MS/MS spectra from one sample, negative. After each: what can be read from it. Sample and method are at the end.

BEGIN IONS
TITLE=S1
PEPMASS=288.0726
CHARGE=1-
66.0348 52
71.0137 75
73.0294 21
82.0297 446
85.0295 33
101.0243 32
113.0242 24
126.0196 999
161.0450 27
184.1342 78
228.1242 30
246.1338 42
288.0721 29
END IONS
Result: C11H14NO8-; most likely C11H15NO8 as [M-H]-. No structure assigned. Likely class: Organooxygen compounds. Estimated probability 0.99. Energy setting: 27.5.
Ranked candidates for C11H15NO8 [M-H]-: O=C(O)c1cccn1OC1OC(CO)C(O)C(O)C1O (in silico) 19%; none of these 81%
Assigned peaks: 288.0721 C11H14NO8- (precursor); 126.0196 C5H4NO3-; 82.0297 C4H4NO-; 71.0137 C3H3O2-; 66.0348 C4H4N-

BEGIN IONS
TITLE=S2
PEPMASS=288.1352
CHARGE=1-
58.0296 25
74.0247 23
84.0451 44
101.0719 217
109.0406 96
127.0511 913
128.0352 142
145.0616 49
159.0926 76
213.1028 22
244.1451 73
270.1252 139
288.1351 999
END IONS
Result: C15H18N3O3-; most likely C15H19N3O3 as [M-H]-. No structure assigned. Likely class: Carboxylic acids and derivatives. Estimated probability 0.99. Energy setting: 27.5.
Ranked candidates for C15H19N3O3 [M-H]-: 2-amino-5-[2-(1H-indol-3-yl)ethylamino]-5-oxopentanoic acid, NC(CCC(=O)NCCc1c[nH]c2ccccc12)C(=O)O (in silico) 21%; 4-amino-5-[2-(1H-indol-3-yl)ethylamino]-5-oxopentanoic acid, NC(CCC(=O)O)C(=O)NCCc1c[nH]c2ccccc12 6%; none of these 73%
Assigned peaks: 288.1351 C15H18N3O3- (precursor); 270.1252 C15H16N3O2- (H2O lost); 244.1451 C14H18N3O- (CO2 lost); 159.0926 C10H11N2-; 145.0616 C5H9N2O3-; 128.0352 C5H6NO3-; 127.0511 C5H7N2O2-; 109.0406 C5H5N2O-; 101.0719 C4H9N2O-; 84.0451 C4H6NO-

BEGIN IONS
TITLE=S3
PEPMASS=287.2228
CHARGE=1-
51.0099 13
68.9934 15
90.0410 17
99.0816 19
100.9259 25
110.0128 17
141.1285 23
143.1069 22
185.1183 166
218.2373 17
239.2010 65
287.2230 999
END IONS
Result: Composition C16H31O4-; not identified further. Estimated probability 0.95. Energy setting: 27.5.
Assigned peaks: 287.2230 C16H31O4- (precursor); 185.1183 C10H17O3-; 141.1285 C9H17O-; 99.0816 C6H11O-

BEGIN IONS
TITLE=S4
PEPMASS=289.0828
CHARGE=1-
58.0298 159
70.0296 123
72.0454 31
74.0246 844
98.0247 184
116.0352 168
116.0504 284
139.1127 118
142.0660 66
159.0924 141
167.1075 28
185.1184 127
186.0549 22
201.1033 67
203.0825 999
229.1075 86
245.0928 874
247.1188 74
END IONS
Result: C14H13N2O5-; most likely C14H14N2O5 as [M-H]-. No structure assigned. Likely class: Carboxylic acids and derivatives. Estimated probability 0.99. Energy setting: 27.5.
Ranked candidates for C14H14N2O5 [M-H]-: Malonyltryptophan, O=C(O)CC(=O)NC(Cc1c[nH]c2ccccc12)C(=O)O 16%; none of these 84%
Assigned peaks: 245.0928 C13H13N2O3- (CO2 lost); 203.0825 C11H11N2O2- (C3H2O3 lost); 201.1033 C12H13N2O- (C2O4 lost); 159.0924 C10H11N2-; 142.0660 C10H8N-; 116.0504 C8H6N-; 116.0352 C4H6NO3-; 98.0247 C4H4NO2-; 74.0246 C2H4NO2-; 70.0296 C3H4NO-; 58.0298 C2H4NO-

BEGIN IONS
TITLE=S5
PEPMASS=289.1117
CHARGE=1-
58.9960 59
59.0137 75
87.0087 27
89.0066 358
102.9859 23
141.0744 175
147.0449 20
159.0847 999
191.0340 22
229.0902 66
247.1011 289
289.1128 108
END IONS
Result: C13H21O5S- fits the precursor and fragments; [M-H]- of C13H22O5S. Structure not assigned. Energy setting: 27.5.
Assigned peaks: 289.1128 C13H21O5S- (precursor); 247.1011 C11H19O4S- (C2H2O lost); 229.0902 C11H17O3S- (C2H4O2 lost); 159.0847 C8H15OS-; 141.0744 C8H13S-; 89.0066 C3H5OS-; 59.0137 C2H3O2-; 58.9960 C2H3S-

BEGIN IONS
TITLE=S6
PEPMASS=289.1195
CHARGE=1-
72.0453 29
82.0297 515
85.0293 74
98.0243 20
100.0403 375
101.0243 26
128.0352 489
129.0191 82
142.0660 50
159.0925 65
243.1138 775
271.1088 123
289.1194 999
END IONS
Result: Composition C15H17N2O4-; not identified further. Likely class: Indoles and derivatives. Estimated probability 1.00. Energy setting: 27.5.
Assigned peaks: 289.1194 C15H17N2O4- (precursor); 271.1088 C15H15N2O3- (H2O lost); 243.1138 C14H15N2O2- (CH2O2 lost); 159.0925 C10H11N2-; 142.0660 C10H8N-; 129.0191 C5H5O4-; 128.0352 C5H6NO3-; 100.0403 C4H6NO2-; 85.0293 C4H5O2-; 82.0297 C4H4NO-

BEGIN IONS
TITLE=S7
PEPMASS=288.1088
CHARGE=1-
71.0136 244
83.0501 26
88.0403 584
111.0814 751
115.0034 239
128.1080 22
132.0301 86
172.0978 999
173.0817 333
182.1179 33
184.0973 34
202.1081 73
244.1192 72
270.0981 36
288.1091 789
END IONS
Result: Composition C12H18NO7-; not identified further. Likely class: Carboxylic acids and derivatives. Estimated probability 1.00. Energy setting: 27.5.
Assigned peaks: 288.1091 C12H18NO7- (precursor); 244.1192 C11H18NO5- (CO2 lost); 202.1081 C9H16NO4- (C3H2O3 lost); 173.0817 C8H13O4-; 172.0978 C8H14NO3-; 132.0301 C4H6NO4-; 115.0034 C4H3O4-; 111.0814 C7H11O-; 88.0403 C3H6NO2-; 71.0136 C3H3O2-

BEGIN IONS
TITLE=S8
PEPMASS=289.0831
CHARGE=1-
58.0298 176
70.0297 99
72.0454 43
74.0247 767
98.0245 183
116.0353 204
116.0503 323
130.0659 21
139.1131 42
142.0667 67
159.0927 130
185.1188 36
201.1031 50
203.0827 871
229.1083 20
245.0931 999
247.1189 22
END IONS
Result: C14H13N2O5-; most likely C14H14N2O5 as [M-H]-. No structure assigned. Likely class: Carboxylic acids and derivatives. Estimated probability 1.00. Energy setting: 27.5.
Ranked candidates for C14H14N2O5 [M-H]-: Malonyltryptophan, O=C(O)CC(=O)NC(Cc1c[nH]c2ccccc12)C(=O)O 16%; none of these 84%
Assigned peaks: 245.0931 C13H13N2O3- (CO2 lost); 203.0827 C11H11N2O2- (C3H2O3 lost); 201.1031 C12H13N2O- (C2O4 lost); 159.0927 C10H11N2-; 142.0667 C10H8N-; 116.0503 C8H6N-; 116.0353 C4H6NO3-; 98.0245 C4H4NO2-; 74.0247 C2H4NO2-; 72.0454 C3H6NO-; 70.0297 C3H4NO-; 58.0298 C2H4NO-

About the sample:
Organism listed for the study: Selaginella moellendorffii
Acquired on: Q Exactive
Data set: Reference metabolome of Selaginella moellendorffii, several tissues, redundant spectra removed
